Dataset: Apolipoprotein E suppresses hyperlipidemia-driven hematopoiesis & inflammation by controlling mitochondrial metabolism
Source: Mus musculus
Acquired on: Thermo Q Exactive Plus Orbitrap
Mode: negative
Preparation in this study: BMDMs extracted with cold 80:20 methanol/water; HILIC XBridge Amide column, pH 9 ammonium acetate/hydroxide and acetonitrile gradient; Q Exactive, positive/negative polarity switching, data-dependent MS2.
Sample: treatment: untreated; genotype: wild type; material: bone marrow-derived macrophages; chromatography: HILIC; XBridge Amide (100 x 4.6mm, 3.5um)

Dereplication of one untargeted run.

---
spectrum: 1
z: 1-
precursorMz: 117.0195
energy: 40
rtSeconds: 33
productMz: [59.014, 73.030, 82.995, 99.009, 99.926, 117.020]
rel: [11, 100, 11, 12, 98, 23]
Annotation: Ion formula C4H5O4-; adduct and structure open.

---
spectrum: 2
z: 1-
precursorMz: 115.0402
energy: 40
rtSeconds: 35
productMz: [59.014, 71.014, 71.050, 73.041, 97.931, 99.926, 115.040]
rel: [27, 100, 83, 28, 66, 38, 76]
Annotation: Ion formula C5H7O3-; adduct and structure open.

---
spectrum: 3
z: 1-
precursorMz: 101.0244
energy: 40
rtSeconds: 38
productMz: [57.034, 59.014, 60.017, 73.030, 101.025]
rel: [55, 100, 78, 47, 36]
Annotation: Ion formula C4H5O3-; adduct and structure open.

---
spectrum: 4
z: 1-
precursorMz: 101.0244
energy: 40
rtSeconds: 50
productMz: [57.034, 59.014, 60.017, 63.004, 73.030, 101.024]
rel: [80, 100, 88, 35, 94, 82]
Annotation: Fragment formulas: 73.030 C3H5O2-, 59.014 C2H3O2-, 57.034 C3H5O-. Ion formula C4H5O3-; adduct and structure open.

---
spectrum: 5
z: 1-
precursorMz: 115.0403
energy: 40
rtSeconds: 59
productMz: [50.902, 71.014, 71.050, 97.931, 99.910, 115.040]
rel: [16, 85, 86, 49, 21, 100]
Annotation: Ion formula C5H7O3-; adduct and structure open.

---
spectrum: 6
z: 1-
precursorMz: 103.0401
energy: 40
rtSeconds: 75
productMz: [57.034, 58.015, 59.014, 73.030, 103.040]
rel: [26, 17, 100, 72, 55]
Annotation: Fragments: 73.030 C3H5O2-, 59.014 C2H3O2-, 57.034 C3H5O-. Ion formula C4H7O3-; adduct and structure open. Class: Organooxygen compounds.

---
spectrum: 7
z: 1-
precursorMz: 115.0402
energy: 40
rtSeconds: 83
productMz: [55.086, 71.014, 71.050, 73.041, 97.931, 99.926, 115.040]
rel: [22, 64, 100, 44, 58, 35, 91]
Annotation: Ion formula C5H7O3-; adduct and structure open.

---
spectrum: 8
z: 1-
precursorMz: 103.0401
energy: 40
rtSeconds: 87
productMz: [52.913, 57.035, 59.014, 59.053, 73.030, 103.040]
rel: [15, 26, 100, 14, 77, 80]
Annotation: Assigned ions: 73.030 C3H5O2-, 59.014 C2H3O2-, 57.035 C3H5O-. Ion formula C4H7O3-; adduct and structure open.

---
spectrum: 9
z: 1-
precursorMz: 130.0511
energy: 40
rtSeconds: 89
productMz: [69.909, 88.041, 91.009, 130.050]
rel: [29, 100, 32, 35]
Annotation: Ion formula C5H8NO3-; adduct and structure open. Class: Carboxylic acids and derivatives.

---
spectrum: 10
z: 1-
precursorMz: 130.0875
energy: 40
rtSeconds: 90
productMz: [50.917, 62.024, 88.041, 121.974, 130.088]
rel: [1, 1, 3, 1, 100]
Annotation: Ion formula C6H12NO2-; adduct and structure open.

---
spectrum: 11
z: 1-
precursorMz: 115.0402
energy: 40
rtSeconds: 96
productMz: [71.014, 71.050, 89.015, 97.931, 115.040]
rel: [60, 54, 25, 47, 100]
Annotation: Ion formula C5H7O3-; adduct and structure open.

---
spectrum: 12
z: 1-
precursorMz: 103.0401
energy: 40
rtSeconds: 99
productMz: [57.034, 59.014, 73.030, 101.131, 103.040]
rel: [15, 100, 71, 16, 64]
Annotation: Ion formula C4H7O3-; adduct and structure open.

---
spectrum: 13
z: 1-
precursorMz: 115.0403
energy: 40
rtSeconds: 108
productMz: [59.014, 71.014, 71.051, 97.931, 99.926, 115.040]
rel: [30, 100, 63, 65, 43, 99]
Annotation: Ion formula C5H7O3-; adduct and structure open.

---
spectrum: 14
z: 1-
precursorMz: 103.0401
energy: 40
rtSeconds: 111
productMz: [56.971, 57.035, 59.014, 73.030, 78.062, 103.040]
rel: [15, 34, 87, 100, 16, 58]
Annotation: Ion formula C4H7O3-; adduct and structure open.

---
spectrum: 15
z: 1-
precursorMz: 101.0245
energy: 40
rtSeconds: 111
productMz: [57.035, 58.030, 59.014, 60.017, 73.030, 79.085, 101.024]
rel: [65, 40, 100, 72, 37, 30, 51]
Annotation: Ion formula C4H5O3-; adduct and structure open.

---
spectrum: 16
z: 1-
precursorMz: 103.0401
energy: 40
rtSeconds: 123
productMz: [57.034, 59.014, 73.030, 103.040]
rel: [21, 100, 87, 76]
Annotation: Main product ions: 73.030 C3H5O2-, 59.014 C2H3O2-, 57.034 C3H5O-. Ion formula C4H7O3-; adduct and structure open.

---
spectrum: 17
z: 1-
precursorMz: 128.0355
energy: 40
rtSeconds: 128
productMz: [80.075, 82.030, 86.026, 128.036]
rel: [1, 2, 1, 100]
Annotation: Ion formula C5H6NO3-; adduct and structure open.

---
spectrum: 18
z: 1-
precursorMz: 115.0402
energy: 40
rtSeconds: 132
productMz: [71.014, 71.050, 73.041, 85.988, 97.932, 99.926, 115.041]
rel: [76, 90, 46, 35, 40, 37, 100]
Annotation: Main product ions: 71.050 C4H7O-, 71.014 C3H3O2-. Ion formula C5H7O3-; adduct and structure open.

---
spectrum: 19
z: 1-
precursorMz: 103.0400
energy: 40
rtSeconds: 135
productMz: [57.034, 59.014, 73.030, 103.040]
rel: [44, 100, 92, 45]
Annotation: Main product ions: 73.030 C3H5O2-, 59.014 C2H3O2-, 57.034 C3H5O-. Ion formula C4H7O3-; adduct and structure open.

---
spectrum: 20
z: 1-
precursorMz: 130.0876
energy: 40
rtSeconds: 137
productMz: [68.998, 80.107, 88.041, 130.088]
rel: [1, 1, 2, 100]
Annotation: Assigned ions: 88.041 C3H6NO2-, 68.998 C3HO2-. Ion formula C6H12NO2-; adduct and structure open.

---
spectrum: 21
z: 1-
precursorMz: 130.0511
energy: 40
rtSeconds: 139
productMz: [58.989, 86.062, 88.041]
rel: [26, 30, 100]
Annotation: Main product ions: 88.041 C3H6NO2-, 86.062 C4H8NO-. Ion formula C5H8NO3-; adduct and structure open.

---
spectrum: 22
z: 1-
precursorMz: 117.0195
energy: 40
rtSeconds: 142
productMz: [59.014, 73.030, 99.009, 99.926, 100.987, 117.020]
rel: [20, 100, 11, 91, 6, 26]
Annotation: Ion formula C4H5O4-; adduct and structure open.
